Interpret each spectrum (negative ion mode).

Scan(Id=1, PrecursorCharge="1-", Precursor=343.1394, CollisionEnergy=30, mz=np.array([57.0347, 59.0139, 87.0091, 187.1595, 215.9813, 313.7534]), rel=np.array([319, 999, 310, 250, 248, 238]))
The ion is C16H23O8-. It comes off at 5.3 min.
Annotated peaks: 87.0091 C3H3O3-; 59.0139 C2H3O2-; 57.0347 C3H5O-

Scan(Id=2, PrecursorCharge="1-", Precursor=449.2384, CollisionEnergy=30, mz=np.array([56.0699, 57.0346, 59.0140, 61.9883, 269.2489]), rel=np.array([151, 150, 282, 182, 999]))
The ion is C21H37O10-. This ion alone may not settle the call. It comes off at 5.3 min.
Annotated peaks: 269.2489 C17H33O2- (loss of C4H4O8); 59.0140 C2H3O2-; 57.0346 C3H5O-

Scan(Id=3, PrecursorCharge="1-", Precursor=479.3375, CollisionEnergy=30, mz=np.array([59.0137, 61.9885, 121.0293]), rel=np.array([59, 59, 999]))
The ion is C28H47O6-. It comes off at 5.4 min.
Annotated peaks: 121.0293 C7H5O2-; 59.0137 C2H3O2-

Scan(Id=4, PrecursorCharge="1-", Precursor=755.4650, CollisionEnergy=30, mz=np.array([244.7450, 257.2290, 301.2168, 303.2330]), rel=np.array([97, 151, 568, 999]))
Ion C44H68O8P-, likely [M-H]- of C44H69O8P; structure open. Class: Glycerophospholipids. It comes off at 5.4 min.
Annotated peaks: 303.2330 C20H31O2-; 301.2168 C20H29O2-
Chance of each structure for C44H69O8P [M-H]-: CCC=CCC=CCC=CCC=CCC=CCCCC(=O)OC(COC(=O)CCCC=CCC=CCC=CCC=CCCCCC)COP(=O)(O)OC (in silico), p=0.15; not listed, p=0.85

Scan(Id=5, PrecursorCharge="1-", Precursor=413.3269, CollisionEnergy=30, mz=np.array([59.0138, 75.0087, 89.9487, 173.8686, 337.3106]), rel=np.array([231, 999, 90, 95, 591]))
Tentative composition C24H45O5-. It comes off at 5.5 min.
Annotated peaks: 337.3106 C22H41O2- (loss of C2H4O3); 75.0087 C2H3O3-; 59.0138 C2H3O2-

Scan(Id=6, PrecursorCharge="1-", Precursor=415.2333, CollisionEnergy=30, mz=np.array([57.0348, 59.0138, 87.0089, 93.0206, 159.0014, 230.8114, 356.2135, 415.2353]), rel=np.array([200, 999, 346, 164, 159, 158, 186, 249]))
The ion is C21H35O8-. It comes off at 5.5 min.
Annotated peaks: 415.2353 C21H35O8- precursor; 87.0089 C3H3O3-; 59.0138 C2H3O2-; 57.0348 C3H5O-

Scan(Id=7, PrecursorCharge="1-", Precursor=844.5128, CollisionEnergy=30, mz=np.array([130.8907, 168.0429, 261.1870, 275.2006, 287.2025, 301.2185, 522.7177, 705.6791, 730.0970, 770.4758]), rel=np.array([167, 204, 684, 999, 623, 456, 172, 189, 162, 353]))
Level 3: PC 37:9 | C45H72NO8P | [M+CH3COO]-. It comes off at 5.5 min.
Annotated peaks: 770.4758 C44H69NO8P- (loss of C3H6O2); 287.2025 C19H27O2-; 275.2006 C18H27O2-; 168.0429 C4H11NO4P-

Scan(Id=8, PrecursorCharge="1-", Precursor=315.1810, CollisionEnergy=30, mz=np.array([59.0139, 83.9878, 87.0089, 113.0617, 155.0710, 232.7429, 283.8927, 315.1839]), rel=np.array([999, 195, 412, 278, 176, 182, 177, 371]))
The ion is C16H27O6-. It comes off at 5.5 min.
Annotated peaks: 315.1839 C16H27O6- precursor; 155.0710 C8H11O3- (loss of C8H16O3); 113.0617 C6H9O2-; 87.0089 C3H3O3-; 59.0139 C2H3O2-

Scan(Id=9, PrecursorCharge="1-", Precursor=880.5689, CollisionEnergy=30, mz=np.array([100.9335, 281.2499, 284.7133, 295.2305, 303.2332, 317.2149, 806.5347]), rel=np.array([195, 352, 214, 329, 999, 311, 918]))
Ion C48H83NO11P-, likely [M+CH3COO]- of C46H80NO9P; structure open. Class: Glycerophospholipids. It comes off at 5.5 min.
Annotated peaks: 806.5347 C45H77NO9P- (loss of C3H6O2); 317.2149 C23H27N-•; 303.2332 C20H31O2-; 295.2305 C21H29N-•

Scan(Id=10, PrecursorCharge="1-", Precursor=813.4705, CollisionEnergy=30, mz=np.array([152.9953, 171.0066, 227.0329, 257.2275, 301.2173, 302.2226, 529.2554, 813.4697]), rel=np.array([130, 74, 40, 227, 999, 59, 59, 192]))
Lipid: PG 20:5_20:5 (C46H71O10P, [M-H]-). It comes off at 5.6 min.
Annotated peaks: 813.4697 C46H70O10P- precursor; 529.2554 C26H42O9P-; 301.2173 C20H29O2-; 257.2275 C19H29-; 227.0329 C6H12O7P-; 171.0066 C3H8O6P-; 152.9953 C3H6O5P-

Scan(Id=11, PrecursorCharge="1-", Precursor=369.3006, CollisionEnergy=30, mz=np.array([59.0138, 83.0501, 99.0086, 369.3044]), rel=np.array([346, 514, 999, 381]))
Ion C22H41O4-, likely [M-H]- of C22H42O4; structure open. It comes off at 5.6 min.
Annotated peaks: 369.3044 C22H41O4- precursor; 99.0086 C4H3O3-; 83.0501 C5H7O-; 59.0138 C2H3O2-
Chance of each structure for C22H42O4 [M-H]-: 4-octadecoxy-4-oxobutanoic acid, CCCCCCCCCCCCCCCCCCOC(=O)CCC(=O)O, p=0.12; 4-(16-methylheptadecoxy)-4-oxobutanoic acid, CC(C)CCCCCCCCCCCCCCCOC(=O)CCC(=O)O, p=0.04; Di(2-ethylhexyl) adipate, CCCCC(CC)COC(=O)CCCCC(=O)OCC(CC)CCCC, p=0.03; not listed, p=0.81

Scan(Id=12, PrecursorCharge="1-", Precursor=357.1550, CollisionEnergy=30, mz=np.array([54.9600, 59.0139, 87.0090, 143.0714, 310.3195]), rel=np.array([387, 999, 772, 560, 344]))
The ion is C17H25O8-. It comes off at 5.7 min.
Annotated peaks: 143.0714 C7H11O3-; 87.0090 C3H3O3-; 59.0139 C2H3O2-

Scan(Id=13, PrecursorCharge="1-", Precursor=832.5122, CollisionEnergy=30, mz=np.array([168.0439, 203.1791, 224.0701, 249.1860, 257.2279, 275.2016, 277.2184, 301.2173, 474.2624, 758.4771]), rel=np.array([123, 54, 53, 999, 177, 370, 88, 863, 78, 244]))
PC 36:8, C44H72NO8P, [M+CH3COO]-; phosphatidylcholine by its class-specific fragments. Only the total of carbons and double bonds is known. It comes off at 5.7 min.
Annotated peaks: 758.4771 C43H69NO8P- (loss of C3H6O2); 474.2624 C23H41NO7P-; 301.2173 C20H29O2-; 275.2016 C18H27O2-; 257.2279 C19H29-; 249.1860 C16H25O2-; 224.0701 C7H15NO5P-; 168.0439 C4H11NO4P-

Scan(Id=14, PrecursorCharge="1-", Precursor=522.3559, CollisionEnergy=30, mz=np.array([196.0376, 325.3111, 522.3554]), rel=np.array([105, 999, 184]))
lysophosphatidylethanolamine; LPE 21:0; C26H54NO7P; [M-H]-. Branching and the place of the chain on the backbone are not determined. It comes off at 5.7 min.
Annotated peaks: 522.3554 C26H53NO7P- precursor; 325.3111 C21H41O2- (loss of C5H12NO5P); 196.0376 C5H11NO5P-

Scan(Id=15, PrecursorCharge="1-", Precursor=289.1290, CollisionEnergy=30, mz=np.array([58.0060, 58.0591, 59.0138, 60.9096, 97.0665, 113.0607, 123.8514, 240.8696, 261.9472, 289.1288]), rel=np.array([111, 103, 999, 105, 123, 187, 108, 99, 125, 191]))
The ion is C13H21O7-. It comes off at 5.8 min.
Annotated peaks: 289.1288 C13H21O7- precursor; 113.0607 C6H9O2- (loss of C7H12O5); 97.0665 C6H9O- (loss of C7H12O6); 59.0138 C2H3O2-

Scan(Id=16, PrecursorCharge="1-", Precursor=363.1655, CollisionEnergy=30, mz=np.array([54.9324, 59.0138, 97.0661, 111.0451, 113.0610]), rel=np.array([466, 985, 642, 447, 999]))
The ion is C16H27O9-. It comes off at 5.8 min.
Annotated peaks: 113.0610 C6H9O2-; 111.0451 C6H7O2-; 97.0661 C6H9O-; 59.0138 C2H3O2-

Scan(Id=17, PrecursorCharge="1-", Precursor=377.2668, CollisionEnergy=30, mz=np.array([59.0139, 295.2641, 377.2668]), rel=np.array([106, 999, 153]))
The ion is C21H38NaO4-. This ion alone may not settle the call. It comes off at 5.8 min.
Annotated peaks: 377.2668 C21H38NaO4- precursor; 295.2641 C19H35O2- (loss of C2H3NaO2); 59.0139 C2H3O2-

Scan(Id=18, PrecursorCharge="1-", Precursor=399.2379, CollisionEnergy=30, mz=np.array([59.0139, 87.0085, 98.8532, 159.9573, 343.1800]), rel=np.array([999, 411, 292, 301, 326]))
The ion is C21H35O7-. It comes off at 5.8 min.
Annotated peaks: 87.0085 C3H3O3-; 59.0139 C2H3O2-

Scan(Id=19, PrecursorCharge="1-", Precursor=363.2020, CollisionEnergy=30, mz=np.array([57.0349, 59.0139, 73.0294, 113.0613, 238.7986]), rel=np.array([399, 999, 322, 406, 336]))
The ion is C17H31O8-. It comes off at 5.8 min.
Annotated peaks: 113.0613 C6H9O2-; 73.0294 C3H5O2-; 59.0139 C2H3O2-; 57.0349 C3H5O-

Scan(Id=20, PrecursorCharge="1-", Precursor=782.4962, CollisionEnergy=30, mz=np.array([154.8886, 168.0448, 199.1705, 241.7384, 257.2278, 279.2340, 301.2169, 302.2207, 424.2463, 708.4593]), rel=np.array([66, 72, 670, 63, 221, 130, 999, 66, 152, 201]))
Level 3: PC 12:0_20:5 | C40H70NO8P | [M+CH3COO]-. It comes off at 5.9 min.
Annotated peaks: 708.4593 C39H67NO8P- (loss of C3H6O2); 424.2463 C19H39NO7P-; 301.2169 C20H29O2-; 257.2278 C19H29-; 199.1705 C12H23O2-; 168.0448 C11H6NO-

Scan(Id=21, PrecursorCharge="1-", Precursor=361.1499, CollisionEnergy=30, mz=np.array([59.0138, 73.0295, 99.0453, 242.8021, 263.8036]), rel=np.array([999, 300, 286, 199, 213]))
The ion is C16H25O9-. It comes off at 5.9 min.
Annotated peaks: 99.0453 C5H7O2-; 73.0295 C3H5O2-; 59.0138 C2H3O2-

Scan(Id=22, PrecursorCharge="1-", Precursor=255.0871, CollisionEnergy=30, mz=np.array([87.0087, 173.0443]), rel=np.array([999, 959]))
The ion is C12H15O6-. It comes off at 5.9 min.
Annotated peaks: 87.0087 C3H3O3- (loss of C9H12O3)

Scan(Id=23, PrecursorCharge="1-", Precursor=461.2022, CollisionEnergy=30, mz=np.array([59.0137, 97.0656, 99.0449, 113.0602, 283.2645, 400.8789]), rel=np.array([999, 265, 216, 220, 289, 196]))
The ion is C21H33O11-. It comes off at 6.0 min.
Annotated peaks: 113.0602 C6H9O2-; 99.0449 C5H7O2-; 97.0656 C6H9O-; 59.0137 C2H3O2-

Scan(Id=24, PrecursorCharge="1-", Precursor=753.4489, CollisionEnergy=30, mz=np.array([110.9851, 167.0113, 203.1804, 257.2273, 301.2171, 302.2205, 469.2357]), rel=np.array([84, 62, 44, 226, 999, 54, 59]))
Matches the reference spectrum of *OCC(COP(=O)(O)OC)O* with * = 2 chains, 40:10 in total: C44H67O8P, ion [M-H]-. Only the total of carbons and double bonds is known. It comes off at 6.0 min.
Annotated peaks: 469.2357 C24H38O7P-; 301.2171 C20H29O2-; 257.2273 C19H29-; 203.1804 C15H23-; 167.0113 C4H8O5P-

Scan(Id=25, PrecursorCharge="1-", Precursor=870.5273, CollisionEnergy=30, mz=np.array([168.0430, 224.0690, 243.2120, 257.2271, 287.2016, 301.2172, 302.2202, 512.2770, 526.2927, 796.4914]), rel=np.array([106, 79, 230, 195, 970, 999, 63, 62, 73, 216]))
PC 19:5_20:5, C47H74NO8P, [M+CH3COO]-; phosphatidylcholine by its class-specific fragments. Double-bond positions are not determined. It comes off at 6.0 min.
Annotated peaks: 796.4914 C46H71NO8P- (loss of C3H6O2); 526.2927 C27H45NO7P-; 512.2770 C26H43NO7P-; 301.2172 C20H29O2-; 287.2016 C19H27O2-; 257.2271 C19H29-; 243.2120 C18H27-; 224.0690 C7H15NO5P-; 168.0430 C4H11NO4P-

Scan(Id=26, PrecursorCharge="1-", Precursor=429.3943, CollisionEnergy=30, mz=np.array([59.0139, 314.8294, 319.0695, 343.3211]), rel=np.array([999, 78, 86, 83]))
The ion is C26H53O4-. It comes off at 6.0 min.
Annotated peaks: 343.3211 C21H43O3- (loss of C5H10O); 59.0139 C2H3O2-

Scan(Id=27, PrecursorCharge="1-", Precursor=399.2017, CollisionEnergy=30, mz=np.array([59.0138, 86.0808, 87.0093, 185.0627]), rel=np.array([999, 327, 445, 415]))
The ion is C20H31O8-. It comes off at 6.0 min.
Annotated peaks: 87.0093 C3H3O3-; 59.0138 C2H3O2-

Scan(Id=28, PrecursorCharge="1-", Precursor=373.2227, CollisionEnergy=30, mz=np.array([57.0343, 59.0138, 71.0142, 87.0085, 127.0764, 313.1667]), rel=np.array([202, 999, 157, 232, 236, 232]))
The ion is C19H33O7-. It comes off at 6.0 min.
Annotated peaks: 127.0764 C7H11O2-; 87.0085 C3H3O3-; 71.0142 C3H3O2-; 59.0138 C2H3O2-; 57.0343 C3H5O-

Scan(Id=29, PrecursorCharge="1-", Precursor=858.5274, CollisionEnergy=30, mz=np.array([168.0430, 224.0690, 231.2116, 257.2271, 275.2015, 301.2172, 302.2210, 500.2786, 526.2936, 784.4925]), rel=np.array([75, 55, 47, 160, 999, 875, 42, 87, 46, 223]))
[M+CH3COO]- of PC 18:4_20:5, C46H74NO8P (rule-based lipid annotation). It comes off at 6.0 min.
Annotated peaks: 784.4925 C45H71NO8P- (loss of C3H6O2); 526.2936 C27H45NO7P-; 500.2786 C25H43NO7P-; 301.2172 C20H29O2-; 275.2015 C18H27O2-; 257.2271 C19H29-; 231.2116 C17H27-; 224.0690 C7H15NO5P-; 168.0430 C4H11NO4P-

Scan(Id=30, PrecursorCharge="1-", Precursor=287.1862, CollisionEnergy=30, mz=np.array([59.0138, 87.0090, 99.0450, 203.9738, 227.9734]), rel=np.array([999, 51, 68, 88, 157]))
The ion is C15H27O5-. This ion alone may not settle the call. It comes off at 6.1 min.
Annotated peaks: 99.0450 C5H7O2- (loss of C10H20O3); 87.0090 C3H3O3-; 59.0138 C2H3O2-

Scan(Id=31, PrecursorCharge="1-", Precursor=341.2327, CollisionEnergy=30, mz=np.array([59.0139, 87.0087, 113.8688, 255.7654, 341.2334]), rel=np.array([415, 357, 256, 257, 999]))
The ion is C19H33O5-. It comes off at 6.1 min.
Annotated peaks: 341.2334 C19H33O5- precursor; 87.0087 C3H3O3-; 59.0139 C2H3O2-

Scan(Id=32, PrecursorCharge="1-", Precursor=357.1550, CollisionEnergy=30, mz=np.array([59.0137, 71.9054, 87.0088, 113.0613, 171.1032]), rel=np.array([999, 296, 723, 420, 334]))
The ion is C17H25O8-. It comes off at 6.2 min.
Annotated peaks: 171.1032 C9H15O3- (loss of C8H10O5); 113.0613 C6H9O2-; 87.0088 C3H3O3-; 59.0137 C2H3O2-

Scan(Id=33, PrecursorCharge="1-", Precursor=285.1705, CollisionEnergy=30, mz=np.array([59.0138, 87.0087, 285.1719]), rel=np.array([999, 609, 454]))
The ion is C15H25O5-. It comes off at 6.2 min.
Annotated peaks: 285.1719 C15H25O5- precursor; 87.0087 C3H3O3- (loss of C12H22O2); 59.0138 C2H3O2-

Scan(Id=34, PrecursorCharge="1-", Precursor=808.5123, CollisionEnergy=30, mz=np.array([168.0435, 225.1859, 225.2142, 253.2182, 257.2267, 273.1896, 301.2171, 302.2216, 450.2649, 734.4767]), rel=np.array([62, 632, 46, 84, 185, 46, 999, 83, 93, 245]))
Level 3: PC 14:1_20:5 | C42H72NO8P | [M+CH3COO]-. It comes off at 6.2 min.
Annotated peaks: 734.4767 C41H69NO8P- (loss of C3H6O2); 301.2171 C20H29O2-; 257.2267 C19H29-; 225.1859 C14H25O2-; 168.0435 C4H11NO4P-

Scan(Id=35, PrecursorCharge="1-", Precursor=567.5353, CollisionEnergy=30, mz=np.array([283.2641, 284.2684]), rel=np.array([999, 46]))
The ion is C36H71O4-. It comes off at 6.2 min.
Annotated peaks: 283.2641 C18H35O2-

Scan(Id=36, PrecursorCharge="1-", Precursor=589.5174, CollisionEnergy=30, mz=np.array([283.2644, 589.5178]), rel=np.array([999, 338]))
The ion is C36H70NaO4-. This ion alone may not settle the call. It comes off at 6.2 min.
Annotated peaks: 589.5178 C36H70NaO4- precursor; 283.2644 C18H35O2-

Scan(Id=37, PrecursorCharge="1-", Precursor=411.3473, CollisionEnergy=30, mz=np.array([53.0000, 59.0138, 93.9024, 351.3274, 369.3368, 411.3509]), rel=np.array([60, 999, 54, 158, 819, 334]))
The ion is C25H47O4-. Class: Fatty Acyls. It comes off at 6.3 min.
Annotated peaks: 411.3509 C25H47O4- precursor; 369.3368 C23H45O3- (loss of C2H2O); 351.3274 C23H43O2- (loss of C2H4O2); 59.0138 C2H3O2-

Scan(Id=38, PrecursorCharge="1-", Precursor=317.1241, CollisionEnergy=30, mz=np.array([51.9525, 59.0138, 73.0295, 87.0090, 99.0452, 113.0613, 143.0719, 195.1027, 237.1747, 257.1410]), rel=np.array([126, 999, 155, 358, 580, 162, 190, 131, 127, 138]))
The ion is C14H21O8-. It comes off at 6.3 min.
Annotated peaks: 195.1027 C11H15O3- (loss of C3H6O5); 143.0719 C7H11O3- (loss of C7H10O5); 113.0613 C6H9O2-; 99.0452 C5H7O2-; 87.0090 C3H3O3-; 73.0295 C3H5O2-; 59.0138 C2H3O2-

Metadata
Species: Caenorhabditis elegans
Instrument: Thermo Orbitrap ID-X Tribrid
Sample metadata: time: day 1 adult; genotype: wild type; medium: NGM plates with OP50, 51 mM NaCl; method: negative mode lipidomics, C18; material: whole worms (day 1 adults); chromatography: Reversed phase; Thermo Accucore Vanquish C18+ UHPLC (100 x 2.1mm, 1.5um)
Data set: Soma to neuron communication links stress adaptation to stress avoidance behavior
